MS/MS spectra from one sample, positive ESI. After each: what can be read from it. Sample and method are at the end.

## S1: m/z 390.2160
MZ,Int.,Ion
69.070,412,C5H9+
149.023,179,
226.097,101,C13H12N3O+
238.098,46,C14H12N3O+
253.084,155,C14H11N3O2+•
254.091,999,C14H12N3O2+
255.095,90,
266.091,572,C15H12N3O2+
267.094,65,
306.123,115,C18H16N3O2+
306.159,57,C19H20N3O+
321.146,315,C19H19N3O2+•
322.153,307,C19H20N3O2+
323.156,45,
334.153,377,C20H20N3O2+
335.157,50,
Interpretation: Likely formula C24H27N3O2 ([M+H]+, ion C24H28N3O2+). Class: Indoles and derivatives. Confidence 0.97. tR 9.4 min.
Ranked candidates for C24H27N3O2 [M+H]+: C=CC(C)(C)c1[nH]c2ccc(CC=C(C)C)cc2c1C=c1nc(O)c(=C)[nH]c1=O (0.08) | C=CC(C)(C)c1[nH]c2c(CC=C(C)C)cccc2c1C=c1nc(O)c(=C)[nH]c1=O (0.06) | C=CC(C)(C)c1[nH]c2cc(CC=C(C)C)ccc2c1C=c1nc(O)c(=C)nc1O (0.06) | other (0.80)

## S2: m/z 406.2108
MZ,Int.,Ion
69.070,111,C5H9+
266.091,999,C15H12N3O2+
267.096,135,
278.092,205,C16H12N3O2+
279.097,47,
292.143,41,C18H18N3O+
320.138,485,C19H18N3O2+
321.143,49,
332.138,85,C20H18N3O2+
334.152,446,
335.158,80,
337.141,51,
338.149,222,C19H20N3O3+
350.148,218,C20H20N3O3+
Interpretation: Likely formula C24H27N3O3 ([M+H]+, ion C24H28N3O3+). Class: Indoles and derivatives. Confidence 0.98. tR 9.2 min.
Ranked candidates for C24H27N3O3 [M+H]+: C=CC(C)(C)c1[nH]c2ccc(CC3OC3(C)C)cc2c1C=c1[nH]c(=O)c(=C)[nH]c1=O (0.08) | C=CC(C)(C)c1[nH]c2ccc(CC(O)C(=C)C)cc2c1C=c1[nH]c(=O)c(=C)[nH]c1=O (in silico) (0.04) | other (0.88)

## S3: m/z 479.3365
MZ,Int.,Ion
69.070,60,C5H9+
198.127,351,C14H16N+
210.127,88,C15H16N+
211.134,40,
212.143,42,C15H18N+
258.123,49,C14H16N3O2+
266.189,389,C19H24N+
267.192,48,
270.122,270,C15H16N3O2+
278.189,100,C20H24N+
279.196,104,C20H25N+•
282.122,59,C16H16N3O2+
334.251,213,C24H32N+
338.184,999,C20H24N3O2+
339.188,167,
350.184,63,C21H24N3O2+
406.248,791,C25H32N3O2+
407.251,155,
Interpretation: Likely formula C29H39N3O2 ([M+NH4]+, ion C29H43N4O2+). Confidence 0.94. tR 9.8 min.
Ranked candidates for C29H39N3O2 [M+NH4]+: echinulin, C=CC(C)(C)c1[nH]c2c(CC=C(C)C)cc(CC=C(C)C)cc2c1CC1N=C(O)C(C)N=C1O (0.16) | other (0.84)

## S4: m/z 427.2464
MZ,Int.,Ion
81.070,69,C6H9+
89.060,49,
91.054,60,C7H7+
93.070,66,C7H9+
96.856,52,
119.085,63,C9H11+
123.080,47,C8H11O+
133.102,64,
151.039,606,C8H7O3+
155.009,159,
159.116,80,C12H15+
161.133,52,C12H17+
169.049,58,C8H9O4+
174.786,53,
175.147,198,C13H19+
183.066,58,
183.117,70,C14H15+
185.133,101,C14H17+
215.178,349,C16H23+
225.164,326,C17H21+
243.174,999,C17H23O+
243.197,73,
244.177,116,
313.274,104,
367.224,69,C24H31O3+
377.210,90,C25H29O3+
395.222,69,C25H31O4+
Interpretation: The ion is C26H35O5+. Confidence 0.99. tR 9.2 min.

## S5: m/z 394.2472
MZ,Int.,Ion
69.070,97,C5H9+
156.022,42,
198.127,885,C14H16N+
199.130,70,
210.128,79,C15H16N+
211.135,64,
212.142,66,C15H18N+
248.244,75,
266.190,853,C19H24N+
267.193,107,
270.123,309,C15H16N3O2+
282.124,100,C16H16N3O2+
338.184,999,C20H24N3O2+
339.190,104,
340.293,105,
Interpretation: Likely formula C24H31N3O2 ([M+H]+, ion C24H32N3O2+). Class: Carboxylic acids and derivatives. Confidence 0.98. tR 9.8 min.
Ranked candidates for C24H31N3O2 [M+H]+: tardioxopiperazine A, C=CC(C)(C)c1[nH]c2ccc(CC=C(C)C)cc2c1CC1N=C(O)C(C)N=C1O (0.24) | C=CC(C)(C)c1[nH]c2c(CC=C(C)C)cccc2c1CC1NC(=O)C(C)NC1=O (0.20) | CC(C)=CCC12CC3C(=O)NC(C)C(=O)N3C1(CC=C(C)C)Nc1ccccc12 (0.05) | CC(C)=CCN1c2ccccc2C2(CC=C(C)C)CC3C(=O)NC(C)C(=O)N3C12 (0.04) | other (0.47)

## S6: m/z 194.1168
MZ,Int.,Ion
59.050,111,C3H7O+
87.044,42,C4H7O2+
89.060,309,
91.055,487,C7H7+
117.070,999,C9H9+
121.101,41,C9H13+
134.096,304,C9H12N+
135.117,41,C10H15+
152.107,49,C9H14NO+
163.075,74,C10H11O2+
177.091,86,C11H13O2+
177.164,136,
194.117,140,precursor
Interpretation: Likely formula C11H15NO2 ([M+H]+, ion C11H16NO2+). Confidence 0.90. tR 9.1 min.
Ranked candidates for C11H15NO2 [M+H]+: (2-amino-3-phenylpropyl) acetate, CC(=O)OCC(N)Cc1ccccc1 (in silico) (0.14) | other (0.86)

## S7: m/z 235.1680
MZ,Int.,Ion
57.070,45,C4H9+
81.070,20,C6H9+
95.086,21,C7H11+
101.060,127,C5H9O2+
107.085,98,C8H11+
121.101,27,C9H13+
133.102,20,C10H13+
159.065,31,
165.028,18,
179.105,141,C11H15O2+
190.206,21,
217.107,24,
217.194,67,
218.109,25,
235.168,999,precursor
Interpretation: Likely formula C15H22O2 ([M+H]+, ion C15H23O2+). Class: Benzene and substituted derivatives. Confidence 0.94. tR 9.9 min.
Ranked candidates for C15H22O2 [M+H]+: 3,5-Ditert-butyl-4-hydroxybenzaldehyde, CC(C)(C)c1cc(C=O)cc(C(C)(C)C)c1O (0.30) | 3,5-Di-tert-butylsalicylaldehyde, CC(C)(C)c1cc(C=O)c(O)c(C(C)(C)C)c1 (0.07) | other (0.63)

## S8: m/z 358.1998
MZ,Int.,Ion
135.080,155,C9H11O+
161.096,230,C11H13O+
191.106,999,C12H15O2+ from *C(C)(C)c1ccc(OCC2CO2)cc1
192.110,69,
Interpretation: [M+NH4]+ of C21H24O4: Bisphenol A diglycidyl ether, CC(C)(c1ccc(OCC2CO2)cc1)c1ccc(OCC2CO2)cc1. Class: Benzene and substituted derivatives. Confidence 0.90. tR 9.5 min.
Ranked candidates for C21H24O4 [M+NH4]+: Bisphenol A diglycidyl ether, CC(C)(c1ccc(OCC2CO2)cc1)c1ccc(OCC2CO2)cc1 (0.90) | other (0.10)

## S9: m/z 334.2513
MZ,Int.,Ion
69.070,68,C5H9+
80.006,45,
95.854,40,
210.128,72,C15H16N+
237.138,54,
250.159,90,C18H20N+
263.165,88,
265.183,224,C19H23N+•
266.189,71,
278.189,999,C20H24N+
279.194,70,
319.229,83,
334.250,795,precursor
Interpretation: The ion is C24H32N+. Confidence 0.98. Possibly an in-source product of S3. tR 9.8 min.

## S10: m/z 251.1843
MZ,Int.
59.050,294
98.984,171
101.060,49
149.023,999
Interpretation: Unassigned. tR 9.6 min.

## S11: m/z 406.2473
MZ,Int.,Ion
69.070,204,C5H9+
80.885,43,
110.121,43,
136.979,52,
148.806,52,
171.091,45,C11H11N2+
210.127,210,C15H16N+
223.135,78,
224.142,67,C16H18N+
236.144,76,C17H18N+
253.279,53,
254.091,102,C14H12N3O2+
264.173,625,C19H22N+
265.180,60,
266.091,60,C15H12N3O2+
270.123,999,C15H16N3O2+
271.124,60,
278.190,170,C20H24N+
279.197,954,C20H25N+•
280.202,105,
322.153,238,C19H20N3O2+
337.175,59,
338.181,61,
348.091,47,
350.182,76,
406.247,746,precursor
Interpretation: Likely formula C25H31N3O2 ([M+H]+, ion C25H32N3O2+). Class: Carboxylic acids and derivatives. Confidence 0.99. tR 9.8 min.

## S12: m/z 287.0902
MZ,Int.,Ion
69.070,68,
111.117,65,
153.018,999,C7H5O4+
161.059,825,C10H9O2+
162.062,57,
171.028,77,C7H7O5+
287.091,893,precursor
Interpretation: [M+H]+ of isosakuranetin (C16H14O5); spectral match. COc1ccc(C2CC(=O)c3c(O)cc(O)cc3O2)cc1. tR 9.1 min.

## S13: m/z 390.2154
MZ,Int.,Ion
57.070,176,C4H9+
67.055,176,C5H7+
69.070,759,C5H9+
71.086,278,C5H11+
75.026,193,
81.070,410,C6H9+
83.086,376,C6H11+
95.086,308,C7H11+
97.101,424,C7H13+
109.101,294,C8H13+
111.117,156,C8H15+
121.101,149,C9H13+
123.117,187,C9H15+
149.023,703,
163.148,138,C12H19+
175.148,134,C13H19+
245.226,352,
253.085,188,C14H11N3O2+•
253.252,239,
254.092,999,C14H12N3O2+
263.236,319,
266.092,699,C15H12N3O2+
281.247,201,
299.257,416,
321.147,161,C19H19N3O2+•
322.153,364,C19H20N3O2+
334.153,505,C20H20N3O2+
355.283,744,
Interpretation: Likely formula C24H27N3O2 ([M+H]+, ion C24H28N3O2+). Confidence 0.99. tR 9.9 min.

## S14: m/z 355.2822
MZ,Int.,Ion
55.055,301,C4H7+
57.070,276,C4H9+
67.055,375,C5H7+
69.070,864,C5H9+
71.086,807,C5H11+
73.047,145,
81.070,840,C6H9+
83.086,662,C6H11+
95.086,999,C7H11+
97.101,857,C7H13+
99.081,312,C6H11O+
107.086,134,C8H11+
109.101,689,C8H13+
123.117,169,C9H15+
133.101,129,C10H13+
137.132,152,C10H17+
147.116,133,C11H15+
149.132,137,C11H17+
151.148,133,C11H19+
161.096,355,C11H13O+
161.132,285,C12H17+
175.016,166,
177.091,135,C11H13O2+
245.226,173,C18H29+
249.185,359,
263.236,135,C18H31O+
315.193,145,
355.282,132,precursor
Interpretation: The ion is C21H39O4+. Confidence 1.00. tR 9.9 min.

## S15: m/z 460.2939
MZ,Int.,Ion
69.070,373,C5H9+
119.049,111,C8H7O+
196.111,218,C14H14N+
198.128,106,C14H16N+
208.112,141,C15H14N+
236.106,99,C16H14NO+
250.158,115,C18H20N+
251.167,261,C18H21N+•
252.173,205,
264.173,555,C19H22N+
266.189,122,C19H24N+
268.107,194,C15H14N3O2+
276.174,275,C20H22N+
277.180,110,
296.176,120,C18H22N3O+
304.169,305,C21H22NO+
320.235,150,C23H30N+
323.160,93,
324.169,608,C19H22N3O2+
332.235,353,C24H30N+
333.240,116,
336.169,999,C20H22N3O2+
337.171,121,
348.170,191,C21H22N3O2+
348.217,167,C23H28N2O+•
391.224,110,C24H29N3O2+•
392.232,322,C24H30N3O2+
404.232,510,C25H30N3O2+
Interpretation: Likely formula C29H37N3O2 ([M+H]+, ion C29H38N3O2+). Confidence 0.99. tR 9.5 min.
Ranked candidates for C29H37N3O2 [M+H]+: Cristatin A, C=CC(C)(C)c1[nH]c2c(CC=C(C)C)c(CC=C(C)C)ccc2c1C=C1NC(=O)C(C)NC1=O (0.14) | C=CC(C)(C)c1[nH]c2c(C=CC(=C)C)cc(CC=C(C)C)cc2c1CC1N=C(O)C(C)N=C1O (in silico) (0.10) | other (0.76)

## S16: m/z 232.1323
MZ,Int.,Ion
203.093,333,C12H13NO2+•
204.101,186,C12H14NO2+
215.142,16,
232.132,999,precursor
Interpretation: Likely formula C14H17NO2 ([M+H]+, ion C14H18NO2+). Confidence 0.98. tR 9.2 min.
Ranked candidates for C14H17NO2 [M+H]+: 7-Diethylamino-4-methylcoumarin, CCN(CC)c1ccc2c(C)cc(=O)oc2c1 (0.29) | other (0.71)

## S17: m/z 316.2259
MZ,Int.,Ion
95.086,41,C7H11+
105.034,125,C7H5O+
149.059,621,C9H9O2+
150.063,155,
155.085,47,C12H11+
159.117,46,C12H15+
187.111,95,C13H15O+
211.147,279,C16H19+
253.194,999,C19H25+
254.199,113,
281.189,50,C20H25O+
299.198,187,
Interpretation: The ion is C20H30NO2+. Confidence 1.00. tR 9.4 min.

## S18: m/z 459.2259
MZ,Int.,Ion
91.054,77,C7H7+
117.070,274,C9H9+
119.049,999,C8H7O+
134.096,162,C9H12N+
177.091,68,C11H13O2+
194.117,159,C11H16NO2+
238.122,210,C16H16NO+
Interpretation: The ion is C28H31N2O4+. Class: Carboxylic acids and derivatives. Confidence 1.00. tR 9.2 min.

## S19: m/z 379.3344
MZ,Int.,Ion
55.055,78,C4H7+
57.070,83,C4H9+
69.070,999,C5H9+
81.070,96,C6H9+
83.086,287,C6H11+
95.086,99,C7H11+
97.102,44,C7H13+
100.112,61,
107.086,59,C8H11+
121.102,57,C9H13+
123.117,55,C9H15+
133.101,80,C10H13+
145.101,218,C11H13+
147.116,94,C11H15+
157.083,205,
157.101,54,C12H13+
159.117,291,C12H15+
173.133,54,C13H17+
178.864,56,
201.147,85,
213.161,70,
253.195,87,C19H25+
258.086,57,
295.239,50,
309.256,48,C23H33+
313.750,53,
315.056,47,
379.335,68,precursor
Interpretation: The ion is C28H43+. Class: Steroids and steroid derivatives. Confidence 1.00. tR 9.2 min.
Ranked candidates: Ergosterol, CC(C)C(C)C=CC(C)C1CCC2C3=CC=C4CC(O)CCC4(C)C3CCC21C as [M+H-H2O]+ (0.26) | CC(C)C(C)C=CC(C)C1CCC2C3C(O)C=C4CC(O)CCC4(C)C3CCC12C as [M+H-2H2O]+ (0.08) | CC1=C(C=CC2=CCCC3(C)C2CCC3C(C)C=CC(C)C(C)C)CC(O)CC1 as [M+H-H2O]+ (0.04) | ergosta-7,22-diene-3beta,6beta-diol, CC(C)C(C)C=CC(C)C1CCC2C3=CC(O)C4CC(O)CCC4(C)C3CCC21C as [M+H-2H2O]+ (0.03) | other (0.59)

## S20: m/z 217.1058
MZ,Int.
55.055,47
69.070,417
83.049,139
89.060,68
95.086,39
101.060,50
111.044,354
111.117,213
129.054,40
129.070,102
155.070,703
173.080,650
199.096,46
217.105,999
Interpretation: Unknown. tR 9.2 min.

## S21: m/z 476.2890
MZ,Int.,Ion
268.108,119,C15H14N3O2+
320.139,41,C19H18N3O2+
321.143,43,
322.152,261,C19H20N3O2+
324.170,42,C19H22N3O2+
334.153,101,C20H20N3O2+
335.161,149,C20H21N3O2+•
336.168,999,C20H22N3O2+
337.172,167,
339.158,101,C19H21N3O3+•
340.165,172,C19H22N3O3+
348.169,190,C21H22N3O2+
349.176,45,
352.162,290,
353.168,43,
390.215,113,C24H28N3O2+
404.232,498,C25H30N3O2+
405.235,48,
407.219,53,
420.228,325,C25H30N3O3+
421.232,58,
Interpretation: Likely formula C29H37N3O3 ([M+H]+, ion C29H38N3O3+). Confidence 0.98. tR 9.6 min.

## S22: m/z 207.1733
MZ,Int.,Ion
57.071,288,C4H9+
59.050,218,C3H7O+
73.065,999,C4H9O+
76.943,43,
84.960,281,
85.065,69,C5H9O+
91.054,53,C7H7+
101.060,229,
105.070,41,C8H9+
107.086,672,C8H11+
125.986,42,
207.174,256,precursor
Interpretation: The ion is C14H23O+. Confidence 1.00. tR 9.9 min.

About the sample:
The study covers: Bacteria, Fungi
Instrument: Q Exactive Plus
Study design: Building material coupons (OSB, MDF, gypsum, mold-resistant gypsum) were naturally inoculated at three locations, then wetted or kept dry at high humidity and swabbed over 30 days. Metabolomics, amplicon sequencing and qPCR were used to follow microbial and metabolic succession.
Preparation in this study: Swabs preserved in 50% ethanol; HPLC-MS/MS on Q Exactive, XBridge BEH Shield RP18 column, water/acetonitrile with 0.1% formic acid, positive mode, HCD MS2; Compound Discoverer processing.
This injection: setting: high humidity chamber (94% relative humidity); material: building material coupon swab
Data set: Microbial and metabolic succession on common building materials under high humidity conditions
Keywords: metabolomics, built environment
